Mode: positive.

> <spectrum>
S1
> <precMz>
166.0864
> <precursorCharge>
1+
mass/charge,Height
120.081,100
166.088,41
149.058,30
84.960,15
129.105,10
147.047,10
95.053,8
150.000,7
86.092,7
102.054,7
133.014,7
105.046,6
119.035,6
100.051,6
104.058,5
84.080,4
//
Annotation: Likely formula C9H11NO2 ([M+H]+, ion C9H12NO2+). It comes off at 42 s.
Fragment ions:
84.080: C5H10N+ (C4H2O2 lost)
102.054: C4H8NO2+ (C5H4 lost)
120.081: C8H10N+ (CH2O2 lost)
166.088: precursor
Ranked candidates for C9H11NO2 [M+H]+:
Phenylalanine, NC(Cc1ccccc1)C(=O)O: 0.33
none of these: 0.67

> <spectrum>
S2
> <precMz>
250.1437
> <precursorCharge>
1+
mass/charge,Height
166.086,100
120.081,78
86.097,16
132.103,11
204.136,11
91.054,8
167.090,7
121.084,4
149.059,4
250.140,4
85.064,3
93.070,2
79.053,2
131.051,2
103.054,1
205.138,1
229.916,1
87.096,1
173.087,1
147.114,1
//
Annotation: Level 2: 2-pentanamido-3-phenylpropanoic acid | C14H19NO3 | [M+H]+ | CCCCC(=O)NC(Cc1ccccc1)C(=O)O No standard was run, so an isomer is possible. It comes off at 172 s.
Fragment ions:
85.064: C5H9O+ (*C(=O)CCCC)
86.097: C5H12N+
91.054: C7H7+ benzyl/tropylium
103.054: C8H7+
120.081: C8H10N+ phenylalanine immonium
132.103: C6H14NO2+
149.059: C9H9O2+ (*C(Cc1ccccc1)C(=O)O)
166.086: C9H12NO2+ (*NC(Cc1ccccc1)C(=O)O)

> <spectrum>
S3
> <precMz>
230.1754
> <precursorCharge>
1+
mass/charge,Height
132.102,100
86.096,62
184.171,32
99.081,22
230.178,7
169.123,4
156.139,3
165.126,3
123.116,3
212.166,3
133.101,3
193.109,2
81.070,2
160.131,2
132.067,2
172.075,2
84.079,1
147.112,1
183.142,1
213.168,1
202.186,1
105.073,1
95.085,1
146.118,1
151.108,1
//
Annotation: Likely formula C12H23NO3 ([M+H]+, ion C12H24NO3+). Class: Carboxylic acids and derivatives. It comes off at 178 s.
Fragment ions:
86.096: C5H12N+
99.081: C6H11O+
132.102: C6H14NO2+ (C6H10O lost)
184.171: C11H22NO+ (CH2O2 lost)

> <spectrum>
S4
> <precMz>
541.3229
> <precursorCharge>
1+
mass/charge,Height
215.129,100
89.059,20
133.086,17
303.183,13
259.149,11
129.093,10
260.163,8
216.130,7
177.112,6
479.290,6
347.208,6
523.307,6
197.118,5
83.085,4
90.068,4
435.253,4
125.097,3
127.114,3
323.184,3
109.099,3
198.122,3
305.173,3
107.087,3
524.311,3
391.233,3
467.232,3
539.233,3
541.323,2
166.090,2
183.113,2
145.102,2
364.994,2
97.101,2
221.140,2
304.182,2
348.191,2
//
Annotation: Likely formula C25H48O12 ([M+H]+, ion C25H49O12+). It comes off at 167 s.
Fragment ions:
89.059: C4H9O2+
133.086: C6H13O3+
177.112: C8H17O4+
197.118: C11H17O3+
215.129: C11H19O4+
259.149: C20H19+
523.307: C25H47O11+ (H2O lost)
541.323: precursor
Ranked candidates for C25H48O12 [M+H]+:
O=C(O)CCCCCCCC(=O)OCCOCCOCCOCCOCCOCCOCCOCCO (in silico): 0.19
none of these: 0.81

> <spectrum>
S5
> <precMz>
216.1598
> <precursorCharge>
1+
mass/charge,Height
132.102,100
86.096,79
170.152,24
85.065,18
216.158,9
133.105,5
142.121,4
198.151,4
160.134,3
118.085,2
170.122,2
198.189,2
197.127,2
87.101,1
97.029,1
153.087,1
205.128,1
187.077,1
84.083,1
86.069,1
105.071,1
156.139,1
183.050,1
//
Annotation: Likely formula C11H21NO3 ([M+H]+, ion C11H22NO3+). Class: Carboxylic acids and derivatives. It comes off at 163 s.
Fragment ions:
85.065: C5H9O+
86.096: C5H12N+
132.102: C6H14NO2+ (C5H8O lost)
216.158: precursor
Ranked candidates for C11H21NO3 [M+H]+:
4-methyl-2-(3-methylbutanoylamino)pentanoic acid, CC(C)CC(=O)NC(CC(C)C)C(=O)O (in silico): 0.05
4-methyl-2-(2-methylbutanoylamino)pentanoic acid, CCC(C)C(=O)NC(CC(C)C)C(=O)O: 0.05
none of these: 0.90

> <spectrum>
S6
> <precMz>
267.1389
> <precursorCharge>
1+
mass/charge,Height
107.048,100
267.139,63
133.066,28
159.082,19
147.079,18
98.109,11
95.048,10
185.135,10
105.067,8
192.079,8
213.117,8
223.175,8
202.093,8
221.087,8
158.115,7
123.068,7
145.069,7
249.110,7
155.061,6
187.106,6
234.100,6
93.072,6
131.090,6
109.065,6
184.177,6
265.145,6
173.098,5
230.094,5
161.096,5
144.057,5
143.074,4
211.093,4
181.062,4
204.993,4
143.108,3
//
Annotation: Ion formula C18H19O2+; adduct and structure open. It comes off at 166 s.
Fragment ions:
95.048: C6H7O+
107.048: C7H7O+
109.065: C7H9O+
147.079: C10H11O+
161.096: C11H13O+
267.139: precursor
Ranked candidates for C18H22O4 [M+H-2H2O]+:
Enterodiol, OCC(Cc1cccc(O)c1)C(CO)Cc1cccc(O)c1: 0.26
none of these: 0.74

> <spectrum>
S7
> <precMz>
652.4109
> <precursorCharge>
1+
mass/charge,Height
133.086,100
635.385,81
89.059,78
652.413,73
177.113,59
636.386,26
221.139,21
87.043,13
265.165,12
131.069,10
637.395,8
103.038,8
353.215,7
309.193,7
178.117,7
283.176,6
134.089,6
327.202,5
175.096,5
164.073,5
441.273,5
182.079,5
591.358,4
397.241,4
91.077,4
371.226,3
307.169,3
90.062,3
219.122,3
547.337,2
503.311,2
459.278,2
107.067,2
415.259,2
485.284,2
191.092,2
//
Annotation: Formula C28H58O15, ion [M+NH4]+. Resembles HO-PEG14-OH (C(COCCOCCOCCOCCO)OCCOCCOCCOCCOCCOCCOCCOCCOCCO) but not peak for peak; possibly an isomer. It comes off at 142 s.
Fragment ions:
87.043: C4H7O2+
89.059: C4H9O2+
131.069: C6H11O3+
133.086: C6H13O3+
175.096: C8H15O4+
177.113: C8H17O4+
221.139: C10H21O5+
353.215: C16H33O8+
652.413: precursor

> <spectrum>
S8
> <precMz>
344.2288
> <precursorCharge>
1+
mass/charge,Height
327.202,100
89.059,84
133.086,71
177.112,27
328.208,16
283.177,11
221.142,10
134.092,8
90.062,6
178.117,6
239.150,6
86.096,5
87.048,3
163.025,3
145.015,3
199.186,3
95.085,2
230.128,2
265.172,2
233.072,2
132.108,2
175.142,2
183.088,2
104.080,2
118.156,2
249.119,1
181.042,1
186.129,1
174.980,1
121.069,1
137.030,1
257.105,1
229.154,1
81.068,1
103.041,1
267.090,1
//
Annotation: [M+NH4]+ of C14H30O8: heptaethylene glycol, OCCOCCOCCOCCOCCOCCOCCO, or an isomer much like it. Class: Organooxygen compounds. It comes off at 33 s.
Fragment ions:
89.059: C4H9O2+
133.086: C6H13O3+
177.112: C8H17O4+
239.150: C10H23O6+
283.177: C12H27O7+ (C2H7NO lost)
327.202: C14H31O8+ (NH3 lost)
Ranked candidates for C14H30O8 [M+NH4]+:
heptaethylene glycol, OCCOCCOCCOCCOCCOCCOCCO: 0.47
none of these: 0.53

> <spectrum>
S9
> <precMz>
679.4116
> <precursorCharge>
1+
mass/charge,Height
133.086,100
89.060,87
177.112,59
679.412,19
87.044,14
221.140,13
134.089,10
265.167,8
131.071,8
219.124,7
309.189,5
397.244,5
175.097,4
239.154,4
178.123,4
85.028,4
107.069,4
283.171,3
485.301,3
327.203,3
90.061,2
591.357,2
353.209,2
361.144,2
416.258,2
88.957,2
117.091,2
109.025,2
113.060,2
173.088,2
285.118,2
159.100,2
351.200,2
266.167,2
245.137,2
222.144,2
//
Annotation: Ion formula C30H63O16+; adduct and structure open. Class: Organooxygen compounds. It comes off at 145 s.
Fragment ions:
87.044: C4H7O2+
89.060: C4H9O2+
131.071: C6H11O3+
133.086: C6H13O3+
175.097: C8H15O4+
177.112: C8H17O4+
219.124: C10H19O5+
309.189: C14H29O7+
397.244: C18H37O9+
679.412: precursor

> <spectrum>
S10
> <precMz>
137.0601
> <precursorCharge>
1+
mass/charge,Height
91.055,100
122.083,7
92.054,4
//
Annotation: Likely formula C8H8O2 ([M+H]+, ion C8H9O2+). It comes off at 108 s.
Fragment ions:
91.055: C7H7+ (CH2O2 lost)
Ranked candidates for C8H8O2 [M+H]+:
Phenylacetic acid, O=C(O)Cc1ccccc1: 0.27
4-Methylbenzoic acid, Cc1ccc(C(=O)O)cc1: 0.03
none of these: 0.70

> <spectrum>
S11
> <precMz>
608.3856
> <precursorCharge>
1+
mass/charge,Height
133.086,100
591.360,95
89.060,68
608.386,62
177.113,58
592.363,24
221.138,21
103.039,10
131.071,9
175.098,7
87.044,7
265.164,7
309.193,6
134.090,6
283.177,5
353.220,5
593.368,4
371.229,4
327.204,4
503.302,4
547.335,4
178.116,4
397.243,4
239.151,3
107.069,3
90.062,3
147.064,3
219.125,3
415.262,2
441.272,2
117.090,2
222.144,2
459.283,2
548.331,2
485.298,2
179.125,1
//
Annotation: Formula C26H54O14, ion [M+NH4]+. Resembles HO-PEG13-OH (C(O)COCCOCCOCCOCCOCCOCCOCCOCCOCCOCCOCCOCCO) but not peak for peak; possibly an isomer. It comes off at 139 s.
Fragment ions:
87.044: C4H7O2+
89.060: C4H9O2+
117.090: C6H13O2+
133.086: C6H13O3+
177.113: C8H17O4+
221.138: C10H21O5+
265.164: C12H25O6+
608.386: precursor

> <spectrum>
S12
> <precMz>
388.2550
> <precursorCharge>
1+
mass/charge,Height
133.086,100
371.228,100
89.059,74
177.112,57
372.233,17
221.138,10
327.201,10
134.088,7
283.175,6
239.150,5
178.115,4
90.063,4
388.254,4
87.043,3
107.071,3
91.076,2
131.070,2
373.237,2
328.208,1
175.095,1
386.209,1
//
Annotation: [M+NH4]+ of C16H34O9: Octaethylene glycol, OCCOCCOCCOCCOCCOCCOCCOCCO. Class: Organooxygen compounds. It comes off at 39 s.
Fragment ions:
89.059: C4H9O2+ (*CCOCCO)
133.086: C6H13O3+ (*CCOCCOCCO)
177.112: C8H17O4+ (*CCOCCOCCOCCO)
239.150: C10H23O6+ (*OCCOCCOCCOCCOCCO)
283.175: C12H27O7+ (*OCCOCCOCCOCCOCCOCCO)
327.201: C14H31O8+ (*OCCOCCOCCOCCOCCOCCOCCO)
371.228: C16H35O9+ (NH3 lost)
388.254: precursor
Ranked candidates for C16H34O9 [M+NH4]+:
Octaethylene glycol, OCCOCCOCCOCCOCCOCCOCCOCCO: 0.91
none of these: 0.09

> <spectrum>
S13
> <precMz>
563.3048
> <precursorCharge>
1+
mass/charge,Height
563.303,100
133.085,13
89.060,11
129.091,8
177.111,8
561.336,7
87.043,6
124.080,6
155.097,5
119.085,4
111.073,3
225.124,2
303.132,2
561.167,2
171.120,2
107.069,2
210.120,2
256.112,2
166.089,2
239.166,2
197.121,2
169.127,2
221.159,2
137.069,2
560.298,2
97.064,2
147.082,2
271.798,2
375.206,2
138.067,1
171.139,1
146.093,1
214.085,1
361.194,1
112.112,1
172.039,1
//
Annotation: Likely formula C25H48O12 ([M+Na]+, ion C25H48NaO12+). Another ion of the same compound would help confirm this. It comes off at 167 s.
Fragment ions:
87.043: C4H7O2+
89.060: C4H9O2+
97.064: C6H9O+
119.085: C9H11+
129.091: C7H13O2+
133.085: C6H13O3+
138.067: C8H10O2+•
177.111: C8H17O4+
563.303: precursor

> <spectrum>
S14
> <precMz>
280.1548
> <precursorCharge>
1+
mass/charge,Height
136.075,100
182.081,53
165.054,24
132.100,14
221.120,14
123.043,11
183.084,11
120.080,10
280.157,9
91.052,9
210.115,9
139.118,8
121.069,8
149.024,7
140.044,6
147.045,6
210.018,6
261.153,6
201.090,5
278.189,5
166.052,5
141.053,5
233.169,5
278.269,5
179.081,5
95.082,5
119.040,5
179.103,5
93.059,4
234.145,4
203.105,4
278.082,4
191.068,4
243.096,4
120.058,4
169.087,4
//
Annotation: Ion formula C15H22NO4+; adduct and structure open. Class: Carboxylic acids and derivatives. It comes off at 162 s.
Fragment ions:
120.080: C8H10N+
123.043: C7H7O2+
136.075: C8H10NO+
147.045: C9H7O2+
149.024: C8H5O3+
165.054: C9H9O3+
182.081: C9H12NO3+ (C6H10O lost)
201.090: C13H13O2+ (C2H9NO2 lost)
203.105: C13H15O2+ (C2H7NO2 lost)
280.157: precursor

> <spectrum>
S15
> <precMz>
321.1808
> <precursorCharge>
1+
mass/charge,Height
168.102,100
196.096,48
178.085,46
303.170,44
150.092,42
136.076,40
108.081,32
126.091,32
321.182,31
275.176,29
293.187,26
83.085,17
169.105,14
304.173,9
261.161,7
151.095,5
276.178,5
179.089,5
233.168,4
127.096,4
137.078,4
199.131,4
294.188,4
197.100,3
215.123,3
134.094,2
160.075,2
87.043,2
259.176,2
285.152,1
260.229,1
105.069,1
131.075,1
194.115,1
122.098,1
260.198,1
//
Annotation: Likely formula C17H24N2O4 ([M+H]+, ion C17H25N2O4+). It comes off at 161 s.
Fragment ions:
83.085: C6H11+
108.081: C7H10N+
126.091: C7H12NO+
136.076: C8H10NO+
150.092: C9H12NO+
168.102: C9H14NO2+
178.085: C10H12NO2+
196.096: C10H14NO3+
261.161: C15H21N2O2+ (C2H4O2 lost)
275.176: C16H23N2O2+ (CH2O2 lost)
293.187: C16H25N2O3+ (CO lost)
303.170: C17H23N2O3+ (H2O lost)
321.182: precursor

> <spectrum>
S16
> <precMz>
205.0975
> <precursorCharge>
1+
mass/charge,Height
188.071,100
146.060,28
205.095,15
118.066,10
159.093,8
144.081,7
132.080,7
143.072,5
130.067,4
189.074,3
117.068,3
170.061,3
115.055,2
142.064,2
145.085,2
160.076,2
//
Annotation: Putatively Tryptophan (C11H12N2O2, [M+H]+): NC(Cc1c[nH]c2ccccc12)C(=O)O The isomer O=C(O)CNCc1c[nH]c2ccccc12 fits about as well. Compound class: Organoheterocyclic compounds > Indoles and derivatives. It comes off at 35 s.
Fragment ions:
115.055: C9H7+ (C2H6N2O2 lost)
118.066: C8H8N+ (C3H5NO2 lost)
132.080: C9H10N+ (C2H3NO2 lost)
144.081: C10H10N+ (CH3NO2 lost)
146.060: C9H8NO+ (C2H5NO lost)
160.076: C10H10NO+ (CH3NO lost)
188.071: C11H10NO2+ (NH3 lost)
205.095: precursor

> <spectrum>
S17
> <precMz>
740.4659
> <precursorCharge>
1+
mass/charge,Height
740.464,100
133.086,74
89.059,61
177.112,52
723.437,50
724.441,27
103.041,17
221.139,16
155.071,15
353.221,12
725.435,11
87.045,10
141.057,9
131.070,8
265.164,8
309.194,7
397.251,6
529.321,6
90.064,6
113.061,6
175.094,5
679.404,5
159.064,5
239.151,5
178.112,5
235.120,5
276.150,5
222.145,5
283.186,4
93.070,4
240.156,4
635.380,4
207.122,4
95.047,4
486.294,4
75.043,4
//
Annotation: Ion formula C32H70NO17+; adduct and structure open. Class: Organooxygen compounds. It comes off at 148 s.
Fragment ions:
75.043: C3H7O2+
87.045: C4H7O2+
89.059: C4H9O2+
93.070: C7H9+
113.061: C6H9O2+
131.070: C6H11O3+
133.086: C6H13O3+
155.071: C8H11O3+
159.064: C7H11O4+
177.112: C8H17O4+
207.122: C9H19O5+
221.139: C10H21O5+
265.164: C12H25O6+
309.194: C17H27NO4+•
353.221: C19H31NO5+•
397.251: C29H33O+
635.380: C28H59O15+
723.437: C32H67O17+ (NH3 lost)
740.464: precursor

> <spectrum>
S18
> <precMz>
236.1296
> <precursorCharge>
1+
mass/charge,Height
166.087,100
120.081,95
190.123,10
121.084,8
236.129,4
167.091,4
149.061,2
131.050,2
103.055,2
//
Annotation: Likely formula C13H17NO3 ([M+H]+, ion C13H18NO3+). Class: Carboxylic acids and derivatives. It comes off at 156 s.
Fragment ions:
120.081: C8H10N+
166.087: C9H12NO2+ (C4H6O lost)
190.123: C12H16NO+ (CH2O2 lost)
236.129: precursor
Ranked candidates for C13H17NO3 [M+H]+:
2-(2-methylpropanoylamino)-3-phenylpropanoic acid, CC(C)C(=O)NC(Cc1ccccc1)C(=O)O: 0.11
Phe-C4:0, CCCC(=O)NC(Cc1ccccc1)C(=O)O: 0.06
none of these: 0.83

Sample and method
Source: Homo sapiens
Mass spectrometer: maXis
Preparation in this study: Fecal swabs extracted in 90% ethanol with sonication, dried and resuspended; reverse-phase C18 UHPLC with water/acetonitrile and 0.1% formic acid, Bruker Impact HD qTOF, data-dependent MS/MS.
Extract: 90% ethanol
Material: feces (swab extract)
Project: AMG 500 09202016
MassIVE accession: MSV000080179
